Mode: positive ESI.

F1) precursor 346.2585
strong (>30%): 346.259 [C18H36NO5+ (precursor)] 85.028 [C4H5O2+]
medium (5-30%): 167.143 [C11H19O+] 145.049 [C6H9O4+] 60.081 [C3H10N+]
weak (<5%): 293.176 275.165 269.173 149.133 144.102 [C7H14NO2+] 95.085 83.086 81.070 69.070
Call: Level 3: CAR 11:0;O | C18H35NO5 | [M+H]+. tR 4.2 min.

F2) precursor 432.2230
strong (>30%): 239.164 [C14H23O3+] 221.154 [C14H21O2+] 109.101 [C8H13+]
medium (5-30%): 240.168 238.188 237.185 [C15H25O2+] 211.169 [C13H23O2+] 203.143 [C14H19O+] 185.132 [C14H17+] 175.148 [C13H19+] 173.117 [C9H17O3+] 161.132 [C12H17+] 159.117 [C12H15+] 147.117 [C11H15+] 145.101 [C11H13+] 143.086 [C11H11+] 137.096 [C9H13O+] 135.117 [C10H15+] 133.101 [C10H13+] 123.080 [C8H11O+] 121.101 [C9H13+] 119.085 [C9H11+] 111.081 [C7H11O+] 107.085 [C8H11+] 105.070 [C8H9+] 95.085 [C7H11+] 93.070 [C7H9+] 81.070 [C6H9+]
Call: The ion is C20H34NO9+. Confidence 0.98. tR 4.0 min.

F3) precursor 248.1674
strong (>30%): 231.141 [C12H23O2S+ (NH3 lost)] 153.127 [C10H17O+ (C2H9NOS lost)] 135.117 [C10H15+] 69.070 [C5H9+]
medium (5-30%): 232.145 171.138 [C10H19O2+ (C2H7NS lost)] 143.089 [C8H15S+] 111.117 [C8H15+] 111.080 [C7H11O+] 109.101 [C8H13+] 107.085 [C8H11+] 97.065 [C6H9O+] 95.085 [C7H11+] 93.070 [C7H9+] 83.086 [C6H11+] 81.070 [C6H9+] 61.011 [C2H5S+]
weak (<5%): 154.131 136.120 115.075 83.049 79.054 73.029 71.049 [C4H7O+] 67.055 57.070 57.034 55.055
Call: The ion is C12H26NO2S+. Confidence 0.98. tR 4.1 min.

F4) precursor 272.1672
strong (>30%): 255.141 [C14H23O2S+ (NH3 lost)] 195.120 [C12H19S+ (C2H7NO2 lost)] 145.032 [C6H9O2S+] 135.117 [C10H15+] 127.021 [C6H7OS+] 115.057 [C6H11S+] 109.101 [C8H13+] 107.085 [C8H11+] 95.085 [C7H11+] 93.070 [C7H9+] 85.011 [C4H5S+] 81.070 [C6H9+] 67.054 [C5H7+]
medium (5-30%): 177.127 [C12H17O+ (C2H9NOS lost)] 171.047 [C8H11O2S+] 167.089 [C10H15S+] 161.132 [C12H17+] 159.117 [C12H15+] 149.132 [C11H17+] 133.101 [C10H13+] 121.101 [C9H13+] 119.085 [C9H11+] 99.026 [C5H7S+] 91.054 [C7H7+] 87.026 [C4H7S+] 79.054 [C6H7+] 69.070 [C5H9+] 61.011 [C2H5S+]
Call: The ion is C14H26NO2S+. Confidence 0.93. tR 4.1 min.

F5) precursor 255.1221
strong (>30%): 195.101 [C11H15O3+ (C2H4O2 lost)] 190.122 135.080 [C9H11O+] 85.028 [C4H5O2+]
medium (5-30%): 237.149 219.138 201.128 191.143 191.126 177.091 [C11H13O2+ (C2H6O3 lost)] 177.030 173.133 162.112 159.117 [C12H15+ (CH4O5 lost)] 131.085 [C10H11+] 121.101 [C9H13+] 121.065 [C8H9O+] 109.101 [C8H13+] 107.085 [C8H11+] 105.070 [C8H9+] 95.085 [C7H11+] 93.070 [C7H9+] 91.054 [C7H7+] 81.070 [C6H9+] 81.034 [C5H5O+] 79.054 [C6H7+] 67.055 [C5H7+] 61.040
Call: Likely formula C13H18O5 ([M+H]+, ion C13H19O5+). Confidence 0.92. tR 4.1 min.
Ranked candidates for C13H18O5 [M+H]+: 35% 3,4-dimethyl-5-carboxyethyl-2-furanbutanoic acid, Cc1c(CCCC(=O)O)oc(CCC(=O)O)c1C | 10% 4-methyl-5-carboxyethyl-2-furanpentanoic acid, Cc1cc(CCCCC(=O)O)oc1CCC(=O)O | 55% none of these

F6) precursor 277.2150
strong (>30%): 277.215 [C18H29O2+ (precursor)] 241.195 [C18H25+ (2 H2O lost)] 147.117 [C11H15+] 135.117 [C10H15+] 133.101 [C10H13+] 121.101 [C9H13+] 119.086 [C9H11+] 109.101 [C8H13+] 107.085 [C8H11+] 105.070 [C8H9+] 95.085 [C7H11+] 93.070 [C7H9+] 81.070 [C6H9+] 79.054 [C6H7+] 69.070 [C5H9+] 67.054 [C5H7+]
medium (5-30%): 217.195 [C16H25+ (C2H4O2 lost)] 185.132 175.148 [C13H19+] 171.117 161.133 [C12H17+] 161.096 [C11H13O+] 149.132 [C11H17+] 149.096 [C10H13O+] 145.101 [C11H13+] 131.085 [C10H11+] 123.117 [C9H15+] 91.054 [C7H7+]
Call: The ion is C18H29O2+. Confidence 1.00. tR 4.1 min.

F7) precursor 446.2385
strong (>30%): 235.169 [C15H23O2+] 217.159 [C15H21O+] 189.164 [C14H21+] 135.117 [C10H15+] 133.101 [C10H13+] 109.101 [C8H13+] 107.085 [C8H11+] 93.070 [C7H9+]
medium (5-30%): 199.148 [C15H19+] 190.167 179.106 [C11H15O2+] 175.148 [C13H19+] 175.112 [C12H15O+] 173.133 [C13H17+] 161.132 [C12H17+] 161.096 [C11H13O+] 149.132 [C11H17+] 147.117 [C11H15+] 139.075 [C8H11O2+] 125.060 [C7H9O2+] 121.101 [C9H13+] 119.085 [C9H11+] 109.065 [C7H9O+] 105.070 [C8H9+] 95.085 [C7H11+] 85.028 [C4H5O2+] 81.070 [C6H9+] 69.070 [C5H9+]
Call: Likely formula C21H32O9 ([M+NH4]+, ion C21H36NO9+). Likely class: Prenol lipids. Confidence 0.97. tR 4.1 min.

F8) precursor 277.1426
strong (>30%): 259.132 [C16H19O3+ (H2O lost)] 241.122 [C16H17O2+ (2 H2O lost)] 231.138 [C15H19O2+ (CH2O2 lost)] 165.091 [C10H13O2+]
medium (5-30%): 277.142 [C16H21O4+ (precursor)] 226.099 [C15H14O2+•] 217.122 [C14H17O2+ (C2H4O2 lost)] 215.107 [C14H15O2+ (C2H6O2 lost)] 213.127 [C15H17O+ (CH2O2 + H2O lost)] 203.106 [C13H15O2+ (C3H6O2 lost)] 189.127 [C13H17O+ (C3H4O3 lost)] 189.091 [C12H13O2+ (C4H8O2 lost)] 177.091 [C11H13O2+] 151.075 [C9H11O2+] 149.096 [C10H13O+] 139.075 [C8H11O2+] 133.101 [C10H13+] 121.101 [C9H13+] 119.086 [C9H11+] 109.101 [C8H13+] 107.086 [C8H11+] 105.070 [C8H9+] 95.086 [C7H11+] 93.070 [C7H9+] 85.028 [C4H5O2+] 81.070 [C6H9+] 79.054 [C6H7+] 67.055 [C5H7+]
Call: Likely formula C16H20O4 ([M+H]+, ion C16H21O4+). Confidence 0.81. tR 4.1 min.
Ranked candidates: 21% CC1=C(C)C(=O)C(CCC2(C)CCC(=O)O2)=C(C)C1=O as [M+H]+ | 16% CC(=CCC1=C(C)C(=O)C(C)=C(C)C1=O)CCC(=O)O as [M+H]+ | 7% Tocopheronic acid, CC1=C(C)C(=O)C(CCC(C)(O)CCC(=O)O)=C(C)C1=O as [M+H-H2O]+ | 56% none of these

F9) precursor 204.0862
strong (>30%): 138.055 [C7H8NO2+ (CH6O3 lost)]
medium (5-30%): 168.066 [C8H10NO3+ (2 H2O lost)] 163.003 144.065 [C6H10NO3+ (C2H4O2 lost)] 126.055 [C6H8NO2+ (C2H6O3 lost)] 98.060 [C5H8NO+] 96.044 [C5H6NO+] 84.960 84.044 [C4H6NO+] 60.045 [C2H6NO+]
weak (<5%): 204.086 [C8H14NO5+ (precursor)] 186.076 [C8H12NO4+ (H2O lost)] 159.117 144.992 139.059 135.008 127.039 116.997 109.028 102.970 98.986 97.028
Call: The ion is C8H14NO5+. Confidence 1.00. tR 4.0 min.

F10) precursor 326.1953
strong (>30%): 85.028 [C4H5O2+]
medium (5-30%): 326.196 [C17H28NO5+ (precursor)] 267.122 [C14H19O5+ (C3H9N lost)] 183.101 [C10H15O3+] 165.091 [C10H13O2+] 60.081 [C3H10N+]
weak (<5%): 144.102 122.027 86.032
Call: acylcarnitine; CAR 10:3;O; C17H27NO5; [M+H]+. The places of the oxygens and of any double bond are not determined. tR 4.2 min.

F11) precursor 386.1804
strong (>30%): 147.117 [C11H15+] 105.070 [C8H9+] 85.028 [C4H5O2+]
medium (5-30%): 210.149 [C12H20NO2+] 193.122 [C12H17O2+] 175.112 [C12H15O+] 159.117 [C12H15+] 149.096 [C10H13O+] 145.101 [C11H13+] 135.117 [C10H15+] 135.080 [C9H11O+] 133.101 [C10H13+] 131.086 [C10H11+] 123.044 [C7H7O2+] 121.101 [C9H13+] 119.085 [C9H11+] 114.066 111.080 [C7H11O+] 109.101 [C8H13+] 107.085 [C8H11+] 95.085 [C7H11+] 93.070 [C7H9+] 91.054 [C7H7+] 81.070 [C6H9+] 79.054 [C6H7+] 69.070 [C5H9+] 67.054 [C5H7+] 61.040
Call: Likely formula C18H24O8 ([M+NH4]+, ion C18H28NO8+). Likely class: Organooxygen compounds. Confidence 0.95. tR 4.1 min.

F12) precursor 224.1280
strong (>30%): 131.085 [C10H11+ (C2H7NO3 lost)] 121.101 [C9H13+] 93.070 [C7H9+] 79.054 [C6H7+]
medium (5-30%): 224.128 [C12H18NO3+ (precursor)] 178.122 [C11H16NO+ (CH2O2 lost)] 149.096 [C10H13O+ (C2H5NO2 lost)] 107.085 [C8H11+] 107.049 [C7H7O+] 105.070 [C8H9+] 95.049 [C6H7O+] 91.054 [C7H7+] 81.070 [C6H9+] 76.039 [C2H6NO2+] 69.034 [C4H5O+] 67.054 [C5H7+] 55.055 [C4H7+] 55.018 [C3H3O+]
weak (<5%): 129.070 121.065 94.073 83.049 [C5H7O+] 80.058 71.049
Call: The ion is C12H18NO3+. Likely class: Carboxylic acids and derivatives. Confidence 1.00. tR 4.1 min.

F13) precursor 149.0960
strong (>30%): 149.096 [C10H13O+ (precursor)] 131.085 [C10H11+ (H2O lost)] 121.101 [C9H13+ (CO lost)] 93.070 [C7H9+ (C3H4O lost)] 86.060 79.054 [C6H7+ (C4H6O lost)]
medium (5-30%): 126.055 121.065 [C8H9O+ (C2H4 lost)] 108.044 107.085 [C8H11+ (C2H2O lost)] 107.049 [C7H7O+ (C3H6 lost)] 105.070 [C8H9+ (C2H4O lost)] 95.049 [C6H7O+ (C4H6 lost)] 91.054 [C7H7+ (C3H6O lost)] 81.070 [C6H9+ (C4H4O lost)] 69.034 [C4H5O+ (C6H8 lost)] 67.055 [C5H7+ (C5H6O lost)] 55.055 [C4H7+ (C6H6O lost)] 55.018 [C3H3O+ (C7H10 lost)]
weak (<5%): 129.070 123.080 [C8H11O+ (C2H2 lost)] 105.034 [C7H5O+ (C3H8 lost)] 103.054 94.073 83.049 [C5H7O+ (C5H6 lost)] 80.058 71.049 57.034
Call: The ion is C10H13O+. May be an in-source fragment. Confidence 1.00. tR 4.1 min.

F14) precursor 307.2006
strong (>30%): 182.117 [C10H16NO2+] 122.096 [C8H12N+]
medium (5-30%): 307.201 [C17H27N2O3+ (precursor)] 247.180 [C15H23N2O+ (C2H4O2 lost)] 164.107 [C10H14NO+] 126.091 [C7H12NO+]
weak (<5%): 183.121 83.086 [C6H11+] 55.055
Call: Best ion formula, uncertain: C17H27N2O3+. Confidence 0.51. tR 4.1 min.

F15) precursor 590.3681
strong (>30%): 590.368 [C33H52NO8+ (precursor)] 414.336 [C27H44NO2+]
medium (5-30%): 415.340 396.326 [C27H42NO+] 175.148 [C13H19+] 161.132 [C12H17+] 147.117 [C11H15+] 141.018 [C6H5O4+] 136.112 [C9H14N+] 135.117 [C10H15+] 109.101 [C8H13+] 95.086 [C7H11+] 93.070 [C7H9+] 81.070 [C6H9+]
weak (<5%): 243.210 173.133 163.148 159.117 149.132 133.101 [C10H13+] 131.085 127.112 [C8H15O+] 121.101 119.085 [C9H11+] 107.086 [C8H11+] 96.081 85.029 [C4H5O2+] 82.065
Call: Likely formula C33H51NO8 ([M+H]+, ion C33H52NO8+). Likely class: Steroids and steroid derivatives. Confidence 0.91. tR 4.2 min.

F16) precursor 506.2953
strong (>30%): 277.216 [C18H29O2+]
medium (5-30%): 329.251 295.225 [C18H31O3+] 278.219 259.205 [C18H27O+] 241.195 [C18H25+] 231.174 [C16H23O+] 207.138 [C13H19O2+] 175.148 [C13H19+] 171.117 [C13H15+] 167.107 [C10H15O2+] 161.132 [C12H17+] 149.133 [C11H17+] 149.096 [C10H13O+] 147.117 [C11H15+] 135.117 [C10H15+] 133.101 [C10H13+] 131.085 [C10H11+] 121.101 [C9H13+] 119.085 [C9H11+] 109.101 [C8H13+] 107.085 [C8H11+] 95.085 [C7H11+] 93.070 [C7H9+] 85.028 [C4H5O2+] 81.070 [C6H9+] 67.054 [C5H7+]
weak (<5%): 330.170
Call: Likely formula C24H40O10 ([M+NH4]+, ion C24H44NO10+). Confidence 0.97. tR 4.2 min.

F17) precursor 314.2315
strong (>30%): 314.232 [C17H32NO4+ (precursor)] 85.028 [C4H5O2+]
medium (5-30%): 255.159 [C14H23O4+ (C3H9N lost)] 153.127 [C10H17O+] 86.032 60.081 [C3H10N+]
weak (<5%): 144.102 135.117 109.101 81.070 69.070 [C5H9+]
Call: Level 3: CAR 10:1 | C17H31NO4 | [M+H]+. tR 4.1 min.

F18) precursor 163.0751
strong (>30%): 163.075 [C10H11O2+ (precursor)]
medium (5-30%): 135.080 [C9H11O+ (CO lost)] 134.036 [C8H6O2+•] 117.070 [C9H9+ (CH2O2 lost)] 115.054 [C9H7+ (CH4O2 lost)] 107.085 [C8H11+ (C2O2 lost)] 107.049 [C7H7O+ (C3H4O lost)] 105.033 [C7H5O+ (C3H6O lost)] 93.070 [C7H9+ (C3H2O2 lost)] 91.054 [C7H7+ (C3H4O2 lost)] 83.013 [C4H3O2+ (C6H8 lost)] 79.054 [C6H7+ (C4H4O2 lost)] 67.055 [C5H7+ (C5H4O2 lost)] 55.018 [C3H3O+]
weak (<5%): 145.064 [C10H9O+ (H2O lost)] 141.025 139.029 119.049 [C8H7O+ (C2H4O lost)] 109.065 [C7H9O+ (C3H2O lost)] 109.028 [C6H5O2+ (C4H6 lost)] 105.070 [C8H9+ (C2H2O2 lost)] 98.024 97.028 [C5H5O2+ (C5H6 lost)] 95.049 [C6H7O+ (C4H4O lost)] 84.960 74.060 69.034 [C4H5O+ (C6H6O lost)] 65.039 [C5H5+ (C5H6O2 lost)]
Call: The ion is C10H11O2+. Confidence 1.00. tR 4.0 min.

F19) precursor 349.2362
strong (>30%): 331.226 [C21H31O3+ (H2O lost)] 313.215 [C21H29O2+ (2 H2O lost)] 95.086 [C7H11+]
medium (5-30%): 295.205 [C21H27O+ (3 H2O lost)] 277.195 [C21H25+ (H8O4 lost)] 249.147 [C15H21O3+] 213.127 187.110 185.132 [C14H17+] 165.091 [C10H13O2+] 164.037 159.117 [C12H15+] 149.132 [C11H17+] 145.101 [C11H13+] 143.085 [C11H11+] 135.117 [C10H15+] 131.085 [C10H11+] 130.050 123.117 [C9H15+] 122.027 121.102 [C9H13+] 119.085 [C9H11+] 109.101 [C8H13+] 107.086 [C8H11+] 105.070 [C8H9+] 93.070 [C7H9+] 88.039 81.070 [C6H9+]
Call: The ion is C21H33O4+. Confidence 1.00. tR 4.1 min.

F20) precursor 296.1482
strong (>30%): 130.050 [C5H8NO3+] 121.101 [C9H13+] 93.070 [C7H9+] 79.054 [C6H7+] 55.055 [C4H7+]
medium (5-30%): 296.151 [C15H22NO5+ (precursor)] 261.149 149.096 [C10H13O+] 148.060 [C5H10NO4+] 131.085 [C10H11+] 109.101 [C8H13+] 107.085 [C8H11+] 107.049 [C7H7O+] 105.070 [C8H9+] 102.055 [C4H8NO2+] 95.049 [C6H7O+] 91.054 [C7H7+] 84.044 [C4H6NO+] 81.070 [C6H9+] 67.055 [C5H7+] 61.040
weak (<5%): 133.101 119.085 [C9H11+] 95.085 [C7H11+] 83.049 [C5H7O+] 71.049 69.034 [C4H5O+] 55.018 [C3H3O+]
Call: Likely formula C15H21NO5 ([M+H]+, ion C15H22NO5+). Likely class: Carboxylic acids and derivatives. Confidence 0.91. tR 4.1 min.

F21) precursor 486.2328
strong (>30%): 275.164 [C17H23O3+] 257.153 [C17H21O2+] 177.091 [C11H13O2+]
medium (5-30%): 293.174 [C17H25O4+] 277.070 276.167 247.169 [C16H23O2+] 191.106 [C12H15O2+] 189.091 [C12H13O2+] 178.094 163.075 [C10H11O2+] 161.059 [C10H9O2+] 153.054 [C8H9O3+] 149.060 [C9H9O2+] 141.018 [C6H5O4+] 137.060 [C8H9O2+] 85.028 [C4H5O2+]
weak (<5%): 447.346 233.081 [C13H13O4+] 221.154 203.070 [C12H11O3+] 201.091 [C13H13O2+] 175.075 159.029 139.112 131.034 113.023 81.070
Call: Likely formula C23H32O10 ([M+NH4]+, ion C23H36NO10+). Confidence 0.98. tR 4.1 min.

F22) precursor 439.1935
strong (>30%): 263.162 [C14H24NaO3+] 245.152 217.032 [C6H10NaO7+] 199.021 [C6H8NaO6+]
medium (5-30%): 439.188 264.164 263.126 [C13H20NaO4+] 262.149 227.143 [C16H19O+] 181.011 [C6H6NaO5+] 149.096 [C10H13O+] 147.080 [C10H11O+] 114.066 109.101 [C8H13+] 107.085 [C8H11+] 99.080 [C6H11O+] 95.085 [C7H11+] 93.070 [C7H9+] 85.028 [C4H5O2+] 83.086 [C6H11+] 81.070 [C6H9+]
weak (<5%): 209.154 [C13H21O2+] 185.133 [C14H17+] 151.075 139.076 133.101 111.080 105.070
Call: Likely formula C20H32O9 ([M+Na]+, ion C20H32NaO9+). Confidence 0.93. tR 4.1 min.

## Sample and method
Organism: Homo sapiens
Instrument: Q Exactive
Study design: Urine from children with or without type 1 diabetes and with normal weight or overweight was profiled by untargeted LC-MS/MS. The dataset served as a test set for Ion Identity Molecular Networking. Solvent blanks were included.
Material: urine
Method: C18 RP-UHPLC, positive mode, Q Exactive
Clinical group: type 1 diabetes, overweight
Dataset: IIN - Seed Urine Data
Accession: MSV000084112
